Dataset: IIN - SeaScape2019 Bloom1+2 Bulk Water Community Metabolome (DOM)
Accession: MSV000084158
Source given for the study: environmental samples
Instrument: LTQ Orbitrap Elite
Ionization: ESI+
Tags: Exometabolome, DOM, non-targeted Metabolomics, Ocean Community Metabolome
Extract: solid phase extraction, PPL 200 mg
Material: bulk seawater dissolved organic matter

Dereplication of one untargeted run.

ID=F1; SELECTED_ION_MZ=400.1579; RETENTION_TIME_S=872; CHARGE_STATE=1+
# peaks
    145.0853 <3%>
    163.0384 <5%> [C9H7O3+]
    189.0541 <10%> [C11H9O3+]
    221.0438 <47%> [C11H9O5+]
    221.0795 <12%> [C12H13O4+]
    279.0854 <100%> [C14H15O6+]
    311.1117 <5%> [C15H19O7+ (loss of C3H7NO2)]
//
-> Likely formula C18H22O9 ([M+NH4]+, ion C18H26NO9+). Estimated probability 0.98.

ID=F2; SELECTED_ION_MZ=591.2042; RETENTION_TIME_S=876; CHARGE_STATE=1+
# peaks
    69.0694 <6%> [C5H9+]
    149.0229 <100%> [C8H5O3+]
    193.0489 <55%> [C10H9O4+]
    199.0743 <7%> [C13H11O2+]
    217.0853 <36%> [C13H13O3+]
    235.0960 <6%> [C13H15O4+]
    255.0848 <14%> [C12H15O6+]
    261.1110 <12%> [C15H17O4+]
    269.0648 <20%> [C12H13O7+]
    279.1212 <6%> [C15H19O5+]
    295.0788 <4%>
    323.1478 <39%> [C17H23O6+]
    337.1271 <34%> [C17H21O7+]
    341.0642 <19%> [C18H13O7+]
    359.0749 <8%> [C18H15O8+]
    383.1112 <19%> [C21H19O7+]
    385.0905 <30%> [C20H17O8+]
    401.1212 <26%> [C21H21O8+]
    403.1010 <8%> [C20H19O9+]
    427.1371 <16%> [C23H23O8+]
    471.1631 <16%> [C25H27O9+]
    519.3116 <4%>
    529.1689 <8%> [C27H29O11+ (loss of C2H6O2)]
//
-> Ion formula C29H35O13+; adduct and structure open. Estimated probability 0.93.

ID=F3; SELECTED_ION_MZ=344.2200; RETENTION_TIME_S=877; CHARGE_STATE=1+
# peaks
    160.1116 <12%> [C11H14N+]
    188.1064 <44%> [C12H14NO+]
    212.1063 <2%> [C14H14NO+]
    344.2209 <100%> [C21H30NO3+ precursor]
//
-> Likely formula C21H29NO3 ([M+H]+, ion C21H30NO3+). Estimated probability 0.86.

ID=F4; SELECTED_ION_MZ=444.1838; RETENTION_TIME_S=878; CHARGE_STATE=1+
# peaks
    73.0644 <100%> [C4H9O+]
    87.0436 <10%> [C4H7O2+]
    117.0542 <6%> [C5H9O3+]
    145.0855 <94%> [C7H13O3+]
    149.0231 <5%> [C8H5O3+]
    163.0385 <16%> [C9H7O3+]
    189.0545 <4%>
    193.0488 <6%> [C10H9O4+]
    207.0642 <3%>
    221.0803 <11%> [C12H13O4+]
    283.0805 <18%> [C13H15O7+]
    311.1114 <4%> [C15H19O7+]
    323.1116 <29%> [C16H19O7+]
    371.2393 <57%>
    372.2426 <19%>
//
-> Likely formula C20H26O10 ([M+NH4]+, ion C20H30NO10+). Estimated probability 0.96.

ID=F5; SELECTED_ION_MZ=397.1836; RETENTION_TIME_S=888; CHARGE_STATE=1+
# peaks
    149.0228 <17%> [C8H5O3+]
    163.0384 <5%> [C9H7O3+]
    167.0334 <3%>
    189.0540 <9%> [C11H9O3+]
    207.0645 <16%> [C11H11O4+]
    221.0803 <8%> [C12H13O4+]
    253.1062 <52%> [C13H17O5+]
    267.1212 <4%>
    293.1374 <100%> [C16H21O5+]
    307.1529 <3%>
//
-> Likely formula C20H28O8 ([M+H]+, ion C20H29O8+). Estimated probability 0.84.

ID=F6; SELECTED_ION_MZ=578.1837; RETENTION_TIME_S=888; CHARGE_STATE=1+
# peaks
    69.0695 <7%> [C5H9+]
    149.0230 <61%> [C8H5O3+]
    193.0489 <7%> [C10H9O4+]
    207.0283 <21%> [C10H7O5+]
    217.0857 <18%> [C13H13O3+]
    235.0956 <10%> [C13H15O4+]
    269.0648 <23%> [C12H13O7+]
    293.1013 <61%> [C15H17O6+]
    337.1275 <40%> [C17H21O7+]
    383.1115 <81%> [C21H19O7+]
    401.1220 <100%> [C21H21O8+]
    427.1372 <10%> [C23H23O8+]
    485.1421 <6%> [C25H25O10+ (loss of C2H7NO3)]
    505.3318 <9%>
    506.3363 <3%>
//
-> Likely formula C27H28O13 ([M+NH4]+, ion C27H32NO13+). Estimated probability 0.99.

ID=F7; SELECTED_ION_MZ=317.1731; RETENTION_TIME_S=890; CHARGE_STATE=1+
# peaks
    69.0695 <8%> [C5H9+]
    127.0384 <3%>
    129.0695 <6%> [C10H9+]
    133.0644 <14%> [C9H9O+]
    157.1008 <100%> [C12H13+]
    185.0955 <23%> [C13H13O+]
    203.1061 <50%> [C13H15O2+]
    213.0904 <14%> [C14H13O2+]
    213.1115 <26%> [C11H17O4+]
    229.1581 <6%> [C16H21O+ (loss of C3H4O3)]
    231.1009 <9%> [C14H15O3+ (loss of C5H10O)]
    271.1688 <3%>
    299.1631 <3%>
    299.1999 <4%>
    317.1734 <65%> [C19H25O4+ precursor]
//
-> Likely formula C19H24O4 ([M+H]+, ion C19H25O4+). Estimated probability 0.83.

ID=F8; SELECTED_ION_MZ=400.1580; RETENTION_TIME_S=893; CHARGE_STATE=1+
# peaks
    73.0644 <100%> [C4H9O+]
    87.0436 <12%> [C4H7O2+]
    145.0855 <83%> [C7H13O3+]
    163.0382 <4%> [C9H7O3+]
    221.0438 <22%> [C11H9O5+]
    221.0799 <11%> [C12H13O4+]
    279.0852 <46%> [C14H15O6+]
    311.1101 <6%>
//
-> Best ion formula, uncertain: C18H26NO9+. Estimated probability 0.51.

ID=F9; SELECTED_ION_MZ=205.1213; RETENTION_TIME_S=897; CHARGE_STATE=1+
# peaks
    119.0852 <1%> [C9H11+ (loss of C4H6O2)]
    131.0852 <12%> [C10H11+ (loss of C3H6O2)]
    132.0930 <1%>
    133.1009 <1%>
    145.1009 <1%> [C11H13+ (loss of C2H4O2)]
    149.0956 <3%> [C10H13O+ (loss of C3H4O)]
    159.1164 <29%> [C12H15+ (loss of CH2O2)]
    161.1320 <3%> [C12H17+ (loss of CO2)]
    163.0747 <1%>
    163.1113 <1%>
    177.1270 <4%> [C12H17O+ (loss of CO)]
    187.1113 <5%> [C13H15O+ (loss of H2O)]
    205.1216 <100%> [C13H17O2+ precursor]
//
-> Ion formula C13H17O2+; adduct and structure open. Estimated probability 1.00.

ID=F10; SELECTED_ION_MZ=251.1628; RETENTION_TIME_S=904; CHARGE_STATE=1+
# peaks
    173.1321 <20%> [C13H17+ (loss of C2H6O3)]
    191.1425 <4%> [C13H19O+ (loss of C2H4O2)]
    219.1374 <100%> [C14H19O2+ (loss of CH4O)]
    251.1631 <4%> [C15H23O3+ precursor]
//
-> Likely formula C15H22O3 ([M+H]+, ion C15H23O3+). Estimated probability 0.95.
Chance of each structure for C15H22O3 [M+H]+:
  C=C1C2CCC(C)(C)C1CCC(=O)C2C(=O)OC (0.06)
  3-(2-adamantyl)-2-(methoxymethyl)prop-2-enoic acid, COCC(=CC1C2CC3CC(C2)CC1C3)C(=O)O (0.04)
  none of these (0.90)

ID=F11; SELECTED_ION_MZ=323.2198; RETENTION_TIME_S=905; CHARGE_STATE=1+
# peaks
    91.0539 <6%> [C7H7+]
    99.0800 <6%> [C6H11O+]
    107.0852 <5%> [C8H11+]
    119.0852 <14%> [C9H11+]
    121.1008 <20%> [C9H13+]
    131.0852 <9%> [C10H11+]
    133.1009 <54%> [C10H13+]
    135.1166 <15%> [C10H15+]
    145.1008 <10%> [C11H13+]
    147.1165 <33%> [C11H15+]
    149.0231 <15%> [C8H5O3+]
    149.0959 <5%> [C10H13O+]
    157.1005 <7%> [C12H13+]
    171.1164 <10%> [C13H15+]
    187.1478 <5%> [C14H19+]
    189.0543 <6%>
    189.1632 <9%> [C14H21+]
    193.1585 <5%> [C13H21O+]
    203.1790 <23%> [C15H23+]
    207.0648 <11%>
    213.1633 <57%> [C16H21+]
    217.0854 <5%>
    231.1180 <8%>
    231.1738 <100%> [C16H23O+ (loss of C3H8O3)]
    249.1839 <7%> [C16H25O2+ (loss of C3H6O2)]
    261.1477 <7%> [C16H21O3+ (loss of C3H10O)]
    306.2421 <24%>
    323.2219 <45%> [C19H31O4+ precursor]
//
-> Ion formula C19H31O4+; adduct and structure open. Estimated probability 1.00.

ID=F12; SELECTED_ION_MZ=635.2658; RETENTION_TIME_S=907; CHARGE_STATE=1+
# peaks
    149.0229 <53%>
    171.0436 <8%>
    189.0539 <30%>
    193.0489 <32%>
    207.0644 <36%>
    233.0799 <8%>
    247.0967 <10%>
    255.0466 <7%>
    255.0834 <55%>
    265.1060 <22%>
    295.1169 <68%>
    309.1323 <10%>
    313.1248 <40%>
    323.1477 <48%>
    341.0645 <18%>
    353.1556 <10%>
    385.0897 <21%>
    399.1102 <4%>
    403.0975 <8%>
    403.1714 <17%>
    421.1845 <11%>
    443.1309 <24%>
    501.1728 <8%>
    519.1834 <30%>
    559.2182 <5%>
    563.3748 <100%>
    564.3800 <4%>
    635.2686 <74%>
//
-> Not annotated.

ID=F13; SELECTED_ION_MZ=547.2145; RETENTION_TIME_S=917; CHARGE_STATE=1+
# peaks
    149.0229 <67%> [C8H5O3+]
    189.0540 <10%> [C11H9O3+]
    207.0646 <100%> [C11H11O4+]
    247.0960 <7%> [C14H15O4+]
    265.1059 <4%> [C14H17O5+]
    323.1480 <39%> [C17H23O6+]
    355.0803 <25%> [C19H15O7+]
    413.1205 <3%>
    471.1635 <10%> [C25H27O9+ (loss of C3H8O2)]
//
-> Best ion formula, uncertain: C28H35O11+. Estimated probability 0.58.

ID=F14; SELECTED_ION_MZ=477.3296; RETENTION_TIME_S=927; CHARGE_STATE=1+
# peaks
    100.1116 <5%> [C6H14N+]
    117.1384 <3%>
    149.0233 <4%>
    182.1169 <13%> [C10H16NO2+]
    199.1435 <58%> [C10H19N2O2+]
    200.1275 <27%> [C10H18NO3+]
    217.1540 <28%> [C10H21N2O3+]
    219.1724 <4%>
    248.1634 <7%> [C15H22NO2+]
    304.2260 <25%> [C19H30NO2+]
    321.2527 <25%> [C19H33N2O2+]
    347.1953 <44%> [C19H27N2O4+]
    360.2873 <6%> [C23H38NO2+]
    361.1033 <25%>
    365.2064 <12%> [C19H29N2O5+]
    377.3159 <10%> [C23H41N2O2+]
    403.2578 <100%> [C23H35N2O4+ (loss of C4H10O)]
    421.2693 <25%> [C23H37N2O5+ (loss of C4H8)]
    459.3207 <21%> [C27H43N2O4+ (loss of H2O)]
//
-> Ion formula C27H45N2O5+; adduct and structure open. Estimated probability 0.99.

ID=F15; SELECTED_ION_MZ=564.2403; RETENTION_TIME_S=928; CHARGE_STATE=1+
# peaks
    89.0596 <14%> [C4H9O2+]
    117.0546 <18%> [C5H9O3+]
    123.0800 <14%> [C8H11O+]
    133.0865 <14%>
    149.0228 <31%> [C8H5O3+]
    163.0392 <22%> [C9H7O3+]
    189.0553 <15%>
    193.0505 <12%>
    196.0975 <13%>
    207.0644 <96%> [C11H11O4+]
    235.0965 <12%> [C13H15O4+]
    283.0820 <21%> [C16H13NO4+•]
    323.1113 <100%> [C16H19O7+]
    351.1823 <13%> [C22H25NO3+•]
    355.0832 <17%>
//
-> Ion formula C28H38NO11+; adduct and structure open. Estimated probability 0.96.

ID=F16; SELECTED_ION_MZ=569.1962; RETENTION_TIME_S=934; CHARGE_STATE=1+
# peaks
    149.0229 <1%>
    171.0038 <2%>
    287.0873 <2%> [C14H16NaO5+]
    305.0988 <32%> [C14H18NaO6+]
    403.1717 <39%> [C20H28NaO7+]
    453.1147 <21%> [C22H22NaO9+]
    569.1973 <100%> [C28H34NaO11+ precursor]
//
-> Likely formula C28H34O11 ([M+Na]+, ion C28H34NaO11+). Likely class: Carboxylic acids and derivatives. Estimated probability 0.97.

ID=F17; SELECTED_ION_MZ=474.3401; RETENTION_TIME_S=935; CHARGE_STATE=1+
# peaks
    69.0695 <20%> [C5H9+]
    83.0851 <12%> [C6H11+]
    87.0436 <16%> [C4H7O2+]
    89.0593 <79%>
    107.0700 <8%> [C4H11O3+]
    121.0643 <16%> [C8H9O+]
    125.1321 <26%> [C9H17+]
    131.0699 <9%> [C6H11O3+]
    133.0648 <18%> [C9H9O+]
    133.0855 <100%>
    147.0800 <22%> [C10H11O+]
    149.0960 <11%> [C10H13O+]
    161.0956 <20%> [C11H13O+]
    165.0905 <24%> [C10H13O2+]
    175.1110 <21%> [C12H15O+]
    177.1121 <15%>
    179.1060 <9%> [C11H15O2+]
    191.1062 <10%> [C12H15O2+]
    193.1217 <11%> [C12H17O2+]
    205.1213 <8%> [C13H17O2+]
    209.1165 <14%> [C12H17O3+]
    219.1379 <13%> [C14H19O2+]
    245.1892 <57%> [C17H25O+]
    252.0129 <16%>
    289.2156 <60%>
    315.1794 <38%> [C16H27O6+]
    355.2119 <8%>
    439.3033 <15%> [C25H43O6+ (loss of H2O + NH3)]
//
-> Likely formula C25H44O7 ([M+NH4]+, ion C25H48NO7+). Likely class: Benzene and substituted derivatives. Estimated probability 0.97.

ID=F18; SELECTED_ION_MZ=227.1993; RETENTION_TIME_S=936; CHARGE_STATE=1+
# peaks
    69.0696 <15%> [C5H9+]
    81.0695 <8%> [C6H9+]
    83.0851 <11%> [C6H11+]
    85.0645 <11%> [C5H9O+]
    95.0852 <35%> [C7H11+]
    97.1008 <8%> [C7H13+]
    99.0801 <7%> [C6H11O+]
    100.1117 <32%>
    107.0853 <14%> [C8H11+]
    109.1009 <42%> [C8H13+]
    111.1166 <7%> [C8H15+]
    114.0910 <6%>
    121.1009 <33%> [C9H13+]
    123.1166 <28%> [C9H15+]
    125.0957 <5%> [C8H13O+]
    127.1118 <6%> [C8H15O+]
    135.1166 <32%>
    139.1115 <8%> [C9H15O+ (loss of C5H12O)]
    149.1323 <48%> [C11H17+ (loss of C3H10O2)]
    151.1479 <100%> [C11H19+ (loss of C3H8O2)]
    153.1270 <5%> [C10H17O+ (loss of C4H10O)]
    165.1633 <6%> [C12H21+ (loss of C2H6O2)]
    167.1426 <6%> [C11H19O+ (loss of C3H8O)]
    191.1792 <85%> [C14H23+ (loss of 2 H2O)]
    199.1113 <5%>
    209.1647 <50%>
    209.1894 <5%> [C14H25O+ (loss of H2O)]
    227.1991 <13%> [C14H27O2+ precursor]
//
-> Likely formula C14H26O2 ([M+H]+, ion C14H27O2+). Estimated probability 0.96.

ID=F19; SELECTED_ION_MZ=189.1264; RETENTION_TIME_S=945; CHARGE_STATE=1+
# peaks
    145.1009 <4%> [C11H13+ (loss of C2H4O)]
    147.0803 <1%>
    147.1165 <1%> [C11H15+ (loss of C2H2O)]
    156.0930 <4%> [C12H12+•]
    159.1165 <7%> [C12H15+ (loss of CH2O)]
    171.1164 <32%> [C13H15+ (loss of H2O)]
    174.1031 <1%>
    189.1268 <100%> [C13H17O+ precursor]
//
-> Ion formula C13H17O+; adduct and structure open. Estimated probability 1.00.

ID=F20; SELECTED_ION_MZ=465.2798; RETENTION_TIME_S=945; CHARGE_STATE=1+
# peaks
    303.1919 <1%> [C17H28NaO3+]
    321.1670 <7%> [C16H26NaO5+]
    321.2037 <13%>
    339.1775 <1%> [C16H28NaO6+]
    361.1974 <1%>
    377.2654 <1%> [C21H38NaO4+ (loss of C3H4O3)]
    447.2706 <32%> [C24H40NaO6+ (loss of H2O)]
    448.2744 <2%>
    465.2812 <100%> [C24H42NaO7+ precursor]
//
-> Likely formula C24H42O7 ([M+Na]+, ion C24H42NaO7+). Estimated probability 0.98.

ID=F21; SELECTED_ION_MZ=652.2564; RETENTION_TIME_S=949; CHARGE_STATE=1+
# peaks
    73.0644 <11%> [C4H9O+]
    117.0542 <26%> [C5H9O3+]
    145.0855 <12%> [C7H13O3+]
    149.0228 <24%> [C8H5O3+]
    163.0385 <21%> [C9H7O3+]
    171.0431 <4%>
    189.0542 <20%> [C11H9O3+]
    193.0490 <24%> [C10H9O4+]
    207.0645 <7%> [C11H11O4+]
    233.0802 <5%> [C13H13O4+]
    251.0910 <4%>
    255.0864 <12%> [C12H15O6+]
    281.1032 <6%>
    283.0804 <20%> [C13H15O7+]
    295.1169 <100%> [C15H19O6+]
    309.0974 <8%>
    323.1117 <95%> [C16H19O7+]
    337.1265 <4%> [C17H21O7+]
    341.0637 <9%> [C18H13O7+]
    369.0976 <7%>
    385.0905 <18%> [C20H17O8+]
    403.1016 <3%>
    417.1162 <4%> [C21H21O9+]
    429.1171 <9%> [C22H21O9+]
    443.1320 <22%> [C23H23O9+]
    473.1395 <9%>
    573.1962 <5%> [C29H33O12+ (loss of C2H9NO2)]
//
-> Likely formula C31H38O14 ([M+NH4]+, ion C31H42NO14+). Estimated probability 0.92.

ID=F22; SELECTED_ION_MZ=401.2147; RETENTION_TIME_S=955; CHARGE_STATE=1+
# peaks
    101.0593 <5%> [C5H9O2+]
    111.0436 <7%> [C6H7O2+]
    129.0543 <25%> [C6H9O3+]
    147.0649 <18%> [C6H11O4+]
    183.1012 <12%> [C10H15O3+]
    201.1116 <100%> [C10H17O4+]
    255.1584 <9%> [C14H23O4+]
    273.1690 <9%> [C14H25O5+]
    401.2161 <32%> [C20H33O8+ precursor]
//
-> Ion formula C20H33O8+; adduct and structure open. Estimated probability 1.00.
